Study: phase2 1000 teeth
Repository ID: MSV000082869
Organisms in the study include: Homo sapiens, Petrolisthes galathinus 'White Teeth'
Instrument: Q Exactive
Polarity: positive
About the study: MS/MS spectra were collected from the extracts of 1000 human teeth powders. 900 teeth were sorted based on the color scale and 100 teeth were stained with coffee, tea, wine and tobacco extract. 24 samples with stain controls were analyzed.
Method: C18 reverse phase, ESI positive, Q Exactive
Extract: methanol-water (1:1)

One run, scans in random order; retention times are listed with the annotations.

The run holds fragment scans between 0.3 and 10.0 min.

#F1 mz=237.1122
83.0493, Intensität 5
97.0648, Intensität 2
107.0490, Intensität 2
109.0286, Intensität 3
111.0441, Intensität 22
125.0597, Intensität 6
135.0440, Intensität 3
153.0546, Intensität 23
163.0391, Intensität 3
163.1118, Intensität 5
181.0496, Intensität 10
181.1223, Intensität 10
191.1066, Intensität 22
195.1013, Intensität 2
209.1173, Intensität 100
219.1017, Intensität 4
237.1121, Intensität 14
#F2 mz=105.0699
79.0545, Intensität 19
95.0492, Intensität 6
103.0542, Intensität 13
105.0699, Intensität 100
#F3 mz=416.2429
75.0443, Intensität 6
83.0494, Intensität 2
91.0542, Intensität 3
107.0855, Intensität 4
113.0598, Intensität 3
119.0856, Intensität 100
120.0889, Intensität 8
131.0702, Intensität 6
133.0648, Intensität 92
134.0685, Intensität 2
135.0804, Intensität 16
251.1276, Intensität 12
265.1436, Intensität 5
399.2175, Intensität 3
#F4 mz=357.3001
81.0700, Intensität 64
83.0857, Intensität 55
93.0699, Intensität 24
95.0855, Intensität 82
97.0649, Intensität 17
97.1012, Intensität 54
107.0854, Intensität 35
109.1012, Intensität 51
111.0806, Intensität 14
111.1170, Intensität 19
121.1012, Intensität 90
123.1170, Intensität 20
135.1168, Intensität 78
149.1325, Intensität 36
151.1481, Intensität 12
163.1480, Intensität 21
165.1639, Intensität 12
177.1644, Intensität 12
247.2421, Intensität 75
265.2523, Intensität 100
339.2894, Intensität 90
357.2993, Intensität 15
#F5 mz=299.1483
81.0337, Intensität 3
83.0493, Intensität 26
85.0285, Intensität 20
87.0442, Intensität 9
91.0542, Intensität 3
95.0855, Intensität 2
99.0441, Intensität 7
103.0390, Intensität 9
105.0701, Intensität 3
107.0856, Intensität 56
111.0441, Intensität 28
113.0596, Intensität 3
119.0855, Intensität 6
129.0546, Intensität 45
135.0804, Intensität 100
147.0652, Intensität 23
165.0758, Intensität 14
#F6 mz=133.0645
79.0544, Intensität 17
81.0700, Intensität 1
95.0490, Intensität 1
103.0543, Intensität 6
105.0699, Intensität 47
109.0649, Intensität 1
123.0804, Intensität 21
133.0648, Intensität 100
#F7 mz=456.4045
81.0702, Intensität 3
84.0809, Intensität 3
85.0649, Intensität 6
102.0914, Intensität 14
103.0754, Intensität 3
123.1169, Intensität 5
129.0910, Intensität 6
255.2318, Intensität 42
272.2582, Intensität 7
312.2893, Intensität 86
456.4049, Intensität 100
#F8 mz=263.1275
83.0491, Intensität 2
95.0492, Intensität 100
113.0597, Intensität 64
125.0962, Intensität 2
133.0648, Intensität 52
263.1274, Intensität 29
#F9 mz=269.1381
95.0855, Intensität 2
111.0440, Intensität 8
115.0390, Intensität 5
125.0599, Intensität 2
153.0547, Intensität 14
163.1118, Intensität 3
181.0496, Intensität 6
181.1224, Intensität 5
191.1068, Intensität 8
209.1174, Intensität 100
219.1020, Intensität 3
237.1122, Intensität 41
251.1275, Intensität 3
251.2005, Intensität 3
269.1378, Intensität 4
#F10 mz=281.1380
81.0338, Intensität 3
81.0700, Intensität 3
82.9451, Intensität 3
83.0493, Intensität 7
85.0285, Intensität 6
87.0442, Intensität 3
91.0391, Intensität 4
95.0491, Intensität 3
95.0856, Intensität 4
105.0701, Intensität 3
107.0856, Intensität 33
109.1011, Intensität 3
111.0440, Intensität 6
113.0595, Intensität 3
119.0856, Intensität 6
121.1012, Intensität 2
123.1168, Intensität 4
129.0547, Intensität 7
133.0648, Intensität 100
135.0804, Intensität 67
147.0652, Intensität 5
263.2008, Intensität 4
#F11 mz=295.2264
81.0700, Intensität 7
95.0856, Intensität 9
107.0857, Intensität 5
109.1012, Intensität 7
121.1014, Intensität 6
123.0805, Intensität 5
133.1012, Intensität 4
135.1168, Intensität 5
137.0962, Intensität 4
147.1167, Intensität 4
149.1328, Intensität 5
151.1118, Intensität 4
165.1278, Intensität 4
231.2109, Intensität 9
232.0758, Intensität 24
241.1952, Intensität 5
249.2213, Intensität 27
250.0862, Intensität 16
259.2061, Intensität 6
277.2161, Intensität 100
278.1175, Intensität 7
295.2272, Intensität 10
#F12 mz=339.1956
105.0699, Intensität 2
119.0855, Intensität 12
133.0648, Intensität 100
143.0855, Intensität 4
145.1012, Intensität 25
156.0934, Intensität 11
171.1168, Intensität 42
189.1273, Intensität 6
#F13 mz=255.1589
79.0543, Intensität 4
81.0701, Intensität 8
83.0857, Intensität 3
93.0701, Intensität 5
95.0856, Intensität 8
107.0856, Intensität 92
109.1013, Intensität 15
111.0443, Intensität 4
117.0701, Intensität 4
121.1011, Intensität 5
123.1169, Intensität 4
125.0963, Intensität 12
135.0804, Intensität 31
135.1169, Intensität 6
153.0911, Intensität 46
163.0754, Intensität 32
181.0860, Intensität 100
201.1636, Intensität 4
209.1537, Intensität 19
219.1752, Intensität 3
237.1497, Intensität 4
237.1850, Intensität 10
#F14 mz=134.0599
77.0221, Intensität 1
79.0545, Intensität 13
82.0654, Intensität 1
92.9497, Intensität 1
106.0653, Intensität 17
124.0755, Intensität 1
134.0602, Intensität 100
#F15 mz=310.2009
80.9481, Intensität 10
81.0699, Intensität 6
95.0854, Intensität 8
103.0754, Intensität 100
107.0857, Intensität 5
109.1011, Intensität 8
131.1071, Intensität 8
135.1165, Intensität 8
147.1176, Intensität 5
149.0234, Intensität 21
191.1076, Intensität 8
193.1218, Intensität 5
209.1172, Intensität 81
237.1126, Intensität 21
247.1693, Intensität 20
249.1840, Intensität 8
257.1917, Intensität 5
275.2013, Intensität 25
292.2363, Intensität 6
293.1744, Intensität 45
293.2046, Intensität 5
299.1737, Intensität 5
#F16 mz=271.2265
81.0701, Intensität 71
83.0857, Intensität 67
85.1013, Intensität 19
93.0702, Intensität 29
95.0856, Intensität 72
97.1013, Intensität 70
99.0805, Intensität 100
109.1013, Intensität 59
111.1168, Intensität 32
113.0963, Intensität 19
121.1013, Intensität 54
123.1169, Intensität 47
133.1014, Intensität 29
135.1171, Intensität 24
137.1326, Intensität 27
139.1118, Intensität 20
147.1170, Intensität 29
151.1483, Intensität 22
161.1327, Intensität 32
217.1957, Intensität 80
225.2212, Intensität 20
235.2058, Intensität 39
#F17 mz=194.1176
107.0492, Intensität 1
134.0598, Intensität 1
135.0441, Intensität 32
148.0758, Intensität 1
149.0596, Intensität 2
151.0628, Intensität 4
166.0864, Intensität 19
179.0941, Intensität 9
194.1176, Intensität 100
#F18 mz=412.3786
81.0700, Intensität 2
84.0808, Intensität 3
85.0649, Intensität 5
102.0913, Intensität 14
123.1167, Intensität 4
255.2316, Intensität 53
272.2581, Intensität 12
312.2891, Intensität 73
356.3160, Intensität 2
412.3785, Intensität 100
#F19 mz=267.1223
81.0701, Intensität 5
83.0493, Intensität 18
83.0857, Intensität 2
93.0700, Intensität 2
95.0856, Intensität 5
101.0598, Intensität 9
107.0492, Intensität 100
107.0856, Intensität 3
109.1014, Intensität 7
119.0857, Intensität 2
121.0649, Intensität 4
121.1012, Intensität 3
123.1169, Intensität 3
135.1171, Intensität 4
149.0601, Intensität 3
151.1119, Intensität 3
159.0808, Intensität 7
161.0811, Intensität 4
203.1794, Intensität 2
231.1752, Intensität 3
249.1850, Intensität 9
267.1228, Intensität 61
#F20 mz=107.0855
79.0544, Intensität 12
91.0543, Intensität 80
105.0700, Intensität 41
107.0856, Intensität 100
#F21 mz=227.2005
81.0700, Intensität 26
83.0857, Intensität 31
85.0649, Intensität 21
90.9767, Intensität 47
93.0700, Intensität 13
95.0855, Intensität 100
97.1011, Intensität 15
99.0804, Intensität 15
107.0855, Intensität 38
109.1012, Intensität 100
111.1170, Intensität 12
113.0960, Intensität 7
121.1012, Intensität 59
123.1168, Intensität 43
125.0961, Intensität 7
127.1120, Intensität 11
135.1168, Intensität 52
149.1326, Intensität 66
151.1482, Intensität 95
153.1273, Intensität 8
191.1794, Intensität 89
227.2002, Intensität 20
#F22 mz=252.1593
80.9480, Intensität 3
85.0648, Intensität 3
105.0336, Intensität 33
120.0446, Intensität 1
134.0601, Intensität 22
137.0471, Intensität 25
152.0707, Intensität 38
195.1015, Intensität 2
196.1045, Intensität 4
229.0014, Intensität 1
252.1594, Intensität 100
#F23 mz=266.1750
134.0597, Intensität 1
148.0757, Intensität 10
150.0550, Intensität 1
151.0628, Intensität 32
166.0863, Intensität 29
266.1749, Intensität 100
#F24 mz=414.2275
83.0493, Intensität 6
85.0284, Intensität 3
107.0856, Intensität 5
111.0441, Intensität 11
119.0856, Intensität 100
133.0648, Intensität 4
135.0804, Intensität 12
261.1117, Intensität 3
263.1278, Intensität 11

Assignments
F1 (237.1122): The ion is C13H17O4+. Eluted at 4.9 min.
Assigned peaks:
- 237.1121 C13H17O4+ (precursor)
- 209.1173 C12H17O3+ (loss of CO)
- 191.1066 C12H15O2+ (loss of CH2O2)
- 181.1223 C11H17O2+ (loss of C2O2)
- 181.0496 C9H9O4+ (loss of C4H8)
- 163.1118 C11H15O+ (loss of C2H2O3)
- 153.0546 C8H9O3+ (loss of C5H8O)
- 125.0597 C7H9O2+
- 111.0441 C6H7O2+
- 83.0493 C5H7O+
F2 (105.0699): The ion is C8H9+. Eluted at 5.1 min.
Assigned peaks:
- 105.0699 C8H9+ (precursor)
- 79.0545 C6H7+ (loss of C2H2)
F3 (416.2429): Likely formula C24H30O5 ([M+NH4]+, ion C24H34NO5+). Eluted at 5.1 min.
Assigned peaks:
- 265.1436 C15H21O4+
- 251.1276 C14H19O4+
- 135.0804 C9H11O+
- 133.0648 C9H9O+
- 131.0702 C6H11O3+
- 119.0856 C9H11+
- 107.0855 C8H11+
- 75.0443 C3H7O2+
F4 (357.3001): MG 18:1, C21H40O4, [M+H]+ (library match). Eluted at 5.3 min.
Assigned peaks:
- 357.2993 C21H41O4+ (precursor)
- 339.2894 C21H39O3+ (loss of H2O)
- 265.2523 C18H33O+ (loss of C3H8O3)
- 247.2421 C18H31+
- 177.1644 C13H21+
- 165.1639 C12H21+
- 163.1480 C12H19+
- 151.1481 C11H19+
- 149.1325 C11H17+
- 135.1168 C10H15+
- 123.1170 C9H15+
- 121.1012 C9H13+
- 111.1170 C8H15+
- 111.0806 C7H11O+
- 109.1012 C8H13+
- 107.0854 C8H11+
- 97.1012 C7H13+
- 97.0649 C6H9O+
- 95.0855 C7H11+
- 93.0699 C7H9+
- 83.0857 C6H11+
- 81.0700 C6H9+
F5 (299.1483): Likely formula C15H22O6 ([M+H]+, ion C15H23O6+). Eluted at 4.5 min.
Assigned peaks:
- 165.0758 C6H13O5+
- 147.0652 C6H11O4+
- 135.0804 C9H11O+
- 129.0546 C6H9O3+
- 119.0855 C9H11+
- 111.0441 C6H7O2+
- 107.0856 C8H11+
- 103.0390 C4H7O3+
- 99.0441 C5H7O2+
- 87.0442 C4H7O2+
- 85.0285 C4H5O2+
- 83.0493 C5H7O+
Possible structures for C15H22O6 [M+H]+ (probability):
- Cc1ccc(C2OCC(O)C(C(O)C(O)CO)O2)cc1C: 11%
- Cc1ccc(C2OC(CO)C(O)C(C(O)CO)O2)cc1C: 8%
- Cc1ccc(C2OCC(O)C(C(O)C(O)CO)O2)c(C)c1: 6%
- none of these: 75%
F6 (133.0645): The ion is C9H9O+. Likely class: Benzene and substituted derivatives. Eluted at 4.7 min.
Assigned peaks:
- 133.0648 C9H9O+ (precursor)
- 105.0699 C8H9+ (loss of CO)
- 103.0543 C8H7+ (loss of CH2O)
- 79.0544 C6H7+ (loss of C3H2O)
F7 (456.4045): The ion is C27H54NO4+. Likely class: Fatty Acyls. Eluted at 5.2 min.
Assigned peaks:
- 456.4049 C27H54NO4+ (precursor)
- 312.2893 C19H38NO2+
- 272.2582 C16H34NO2+
- 255.2318 C16H31O2+
- 129.0910 C7H13O2+
- 123.1169 C9H15+
- 102.0914 C5H12NO+
- 85.0649 C5H9O+
F8 (263.1275): The ion is C15H19O4+. Eluted at 4.7 min.
Assigned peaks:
- 263.1274 C15H19O4+ (precursor)
- 133.0648 C9H9O+
- 113.0597 C6H9O2+
- 95.0492 C6H7O+
F9 (269.1381): The ion is C14H21O5+. Eluted at 4.9 min.
Assigned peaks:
- 269.1378 C14H21O5+ (precursor)
- 237.1122 C13H17O4+ (loss of CH4O)
- 209.1174 C12H17O3+ (loss of C2H4O2)
- 191.1068 C12H15O2+ (loss of C2H6O3)
- 181.1224 C11H17O2+ (loss of C3H4O3)
- 181.0496 C9H9O4+ (loss of C5H12O)
- 153.0547 C8H9O3+
- 115.0390 C5H7O3+
- 111.0440 C6H7O2+
F10 (281.1380): The ion is C15H21O5+. Eluted at 4.6 min.
Assigned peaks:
- 147.0652 C6H11O4+
- 135.0804 C9H11O+
- 133.0648 C9H9O+
- 129.0547 C6H9O3+
- 119.0856 C9H11+
- 111.0440 C6H7O2+
- 107.0856 C8H11+
- 95.0856 C7H11+
- 85.0285 C4H5O2+
- 83.0493 C5H7O+
F11 (295.2264): Likely formula C18H30O3 ([M+H]+, ion C18H31O3+). Eluted at 4.8 min.
Assigned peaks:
- 295.2272 C18H31O3+ (precursor)
- 277.2161 C18H29O2+ (loss of H2O)
- 259.2061 C18H27O+ (loss of 2 H2O)
- 249.2213 C17H29O+ (loss of CH2O2)
- 241.1952 C18H25+ (loss of 3 H2O)
- 231.2109 C17H27+ (loss of CH2O2 + H2O)
- 165.1278 C11H17O+
- 151.1118 C10H15O+
- 149.1328 C11H17+
- 135.1168 C10H15+
- 133.1012 C10H13+
- 123.0805 C8H11O+
- 121.1014 C9H13+
- 109.1012 C8H13+
- 107.0857 C8H11+
- 95.0856 C7H11+
- 81.0700 C6H9+
Possible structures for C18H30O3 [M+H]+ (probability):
- 13-(3-oxocyclopenten-1-yl)tridecanoic acid, O=C(O)CCCCCCCCCCCCC1=CC(=O)CC1: 8%
- CCCCCC1=C(CCCCCCCC(=O)O)CCC1=O (in silico): 4%
- 8-((1R,5S)-2-oxo-5-pentylcyclopent-3-en-1-yl)octanoic acid, CCCCCC1C=CC(=O)C1CCCCCCCC(=O)O: 4%
- none of these: 84%
F12 (339.1956): The ion is C22H27O3+. Likely class: Benzene and substituted derivatives. Eluted at 4.6 min.
Assigned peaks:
- 189.1273 C13H17O+
- 171.1168 C13H15+
- 156.0934 C12H12+•
- 145.1012 C11H13+
- 133.0648 C9H9O+
- 119.0855 C9H11+
F13 (255.1589): The ion is C14H23O4+. Eluted at 4.6 min.
Assigned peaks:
- 237.1497 C14H21O3+ (loss of H2O)
- 209.1537 C13H21O2+ (loss of CH2O2)
- 181.0860 C10H13O3+ (loss of C4H10O)
- 153.0911 C9H13O2+
- 135.1169 C10H15+
- 135.0804 C9H11O+
- 125.0963 C8H13O+
- 121.1011 C9H13+
- 109.1013 C8H13+
- 107.0856 C8H11+
- 95.0856 C7H11+
- 93.0701 C7H9+
- 81.0701 C6H9+
F14 (134.0599): The ion is C8H8NO+. Eluted at 4.3 min.
Assigned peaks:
- 134.0602 C8H8NO+ (precursor)
- 106.0653 C7H8N+ (loss of CO)
- 79.0545 C6H7+ (loss of C2HNO)
F15 (310.2009): Likely formula C17H24O4 ([M+NH4]+, ion C17H28NO4+). Eluted at 4.7 min.
Assigned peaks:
- 293.1744 C17H25O4+ (loss of NH3)
- 249.1840 C16H25O2+ (loss of CH3NO2)
- 247.1693 C16H23O2+ (loss of CH5NO2)
- 237.1126 C13H17O4+ (loss of C4H11N)
- 209.1172 C12H17O3+
- 193.1218 C12H17O2+
- 191.1076 C12H15O2+
- 149.0234 C8H5O3+
- 147.1176 C11H15+
- 135.1165 C10H15+
- 131.1071 C7H15O2+
- 109.1011 C8H13+
- 107.0857 C8H11+
- 103.0754 C5H11O2+
- 95.0854 C7H11+
- 81.0699 C6H9+
F16 (271.2265): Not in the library, but it fragments like 12-Hydroxy lauric acid (O=C(O)CCCCCCCCCCCO) offset by +54.0470 = +C4H6. Formula C16H30O3, [M+H]+. The formula is firmer than the structure. Eluted at 5.2 min.
Assigned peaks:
- 235.2058 C16H27O+ (loss of 2 H2O)
- 217.1957 C16H25+ (loss of 3 H2O)
- 151.1483 C11H19+
- 147.1170 C11H15+
- 139.1118 C9H15O+
- 137.1326 C10H17+
- 135.1171 C10H15+
- 133.1014 C10H13+
- 123.1169 C9H15+
- 121.1013 C9H13+
- 113.0963 C7H13O+
- 111.1168 C8H15+
- 109.1013 C8H13+
- 99.0805 C6H11O+
- 97.1013 C7H13+
- 95.0856 C7H11+
- 93.0702 C7H9+
- 85.1013 C6H13+
- 83.0857 C6H11+
- 81.0701 C6H9+
F17 (194.1176): The ion is C11H16NO2+. Eluted at 5.3 min.
Assigned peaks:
- 194.1176 C11H16NO2+ (precursor)
- 179.0941 C10H13NO2+•
- 166.0864 C9H12NO2+ (loss of C2H4)
- 151.0628 C8H9NO2+•
- 149.0596 C9H9O2+ (loss of C2H7N)
- 135.0441 C8H7O2+ (loss of C3H9N)
- 107.0492 C7H7O+ (loss of C4H9NO)
Possible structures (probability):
- Ethyl 4-(dimethylamino)benzoate, CCOC(=O)c1ccc(N(C)C)cc1 as [M+H]+: 24%
- 2-ethoxy-4-[1-hydroxy-2-(methylamino)ethyl]phenol, CCOc1cc(C(O)CNC)ccc1O as [M+H-H2O]+: 7%
- none of these: 69%
F18 (412.3786): Likely formula C25H49NO3 ([M+H]+, ion C25H50NO3+). Likely class: Fatty Acyls. Eluted at 5.2 min.
Assigned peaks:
- 412.3785 C25H50NO3+ (precursor)
- 312.2891 C19H38NO2+
- 272.2581 C16H34NO2+
- 255.2316 C16H31O2+
- 123.1167 C9H15+
- 102.0913 C5H12NO+
- 85.0649 C5H9O+
Possible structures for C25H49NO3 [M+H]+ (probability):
- CCCCCCCCCCCCCC(=O)OCCN1C(C)(C)CC(O)CC1(C)C (in silico): 18%
- none of these: 82%
F19 (267.1223): The ion is C14H19O5+. Eluted at 4.3 min.
Assigned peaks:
- 267.1228 C14H19O5+ (precursor)
- 161.0811 C7H13O4+
- 159.0808 C11H11O+
- 109.1014 C8H13+
- 107.0492 C7H7O+
- 101.0598 C5H9O2+
- 95.0856 C7H11+
- 83.0493 C5H7O+
- 81.0701 C6H9+
F20 (107.0855): The ion is C8H11+. Eluted at 4.5 min.
Assigned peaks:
- 107.0856 C8H11+ (precursor)
- 91.0543 C7H7+ (loss of CH4)
- 79.0544 C6H7+ (loss of C2H4)
Possible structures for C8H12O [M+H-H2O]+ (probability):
- 2,5-dimethylcyclohexa-2,4-dien-1-ol, CC1=CC=C(C)C(O)C1: 7%
- 1,5-dimethylcyclohexa-2,4-dien-1-ol, CC1=CC=CC(C)(O)C1: 6%
- 1,4-dimethylcyclohexa-2,4-dien-1-ol, CC1=CCC(C)(O)C=C1: 5%
- none of these: 82%
F21 (227.2005): The ion is C14H27O2+. Eluted at 4.5 min.
Assigned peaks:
- 227.2002 C14H27O2+ (precursor)
- 191.1794 C14H23+ (loss of 2 H2O)
- 153.1273 C10H17O+ (loss of C4H10O)
- 151.1482 C11H19+ (loss of C3H8O2)
- 149.1326 C11H17+ (loss of C3H10O2)
- 127.1120 C8H15O+
- 125.0961 C8H13O+
- 123.1168 C9H15+
- 121.1012 C9H13+
- 113.0960 C7H13O+
- 111.1170 C8H15+
- 109.1012 C8H13+
- 107.0855 C8H11+
- 99.0804 C6H11O+
- 97.1011 C7H13+
- 95.0855 C7H11+
- 93.0700 C7H9+
- 85.0649 C5H9O+
- 83.0857 C6H11+
- 81.0700 C6H9+
F22 (252.1593): Likely formula C14H21NO3 ([M+H]+, ion C14H22NO3+). Likely class: Benzene and substituted derivatives. Eluted at 4.5 min.
Assigned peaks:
- 252.1594 C14H22NO3+ (precursor)
- 195.1015 C11H15O3+ (loss of C3H7N)
- 152.0707 C8H10NO2+
- 137.0471 C7H7NO2+•
- 134.0601 C8H8NO+
- 105.0336 C7H5O+
- 85.0648 C5H9O+
Possible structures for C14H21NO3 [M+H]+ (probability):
- 2-butoxyethyl 4-(methylamino)benzoate, CCCCOCCOC(=O)c1ccc(NC)cc1: 45%
- 2-(2-methylpropoxy)ethyl 4-(methylamino)benzoate, CNc1ccc(C(=O)OCCOCC(C)C)cc1: 7%
- 2-[(2-methylpropan-2-yl)oxy]ethyl 4-(methylamino)benzoate, CNc1ccc(C(=O)OCCOC(C)(C)C)cc1: 4%
- none of these: 44%
F23 (266.1750): Likely formula C15H23NO3 ([M+H]+, ion C15H24NO3+). Likely class: Benzene and substituted derivatives. Eluted at 5.0 min.
Assigned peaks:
- 266.1749 C15H24NO3+ (precursor)
- 166.0863 C9H12NO2+
- 151.0628 C8H9NO2+•
- 148.0757 C9H10NO+
Possible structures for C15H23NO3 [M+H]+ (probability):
- 2-butoxyethyl 4-(dimethylamino)benzoate, CCCCOCCOC(=O)c1ccc(N(C)C)cc1: 46%
- 6-hydroxyhexyl 4-(dimethylamino)benzoate, CN(C)c1ccc(C(=O)OCCCCCCO)cc1: 23%
- none of these: 31%
F24 (414.2275): The ion is C24H32NO5+. Eluted at 5.2 min.
Assigned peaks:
- 263.1278 C15H19O4+
- 135.0804 C9H11O+
- 119.0856 C9H11+
- 111.0441 C6H7O2+
- 107.0856 C8H11+
- 83.0493 C5H7O+
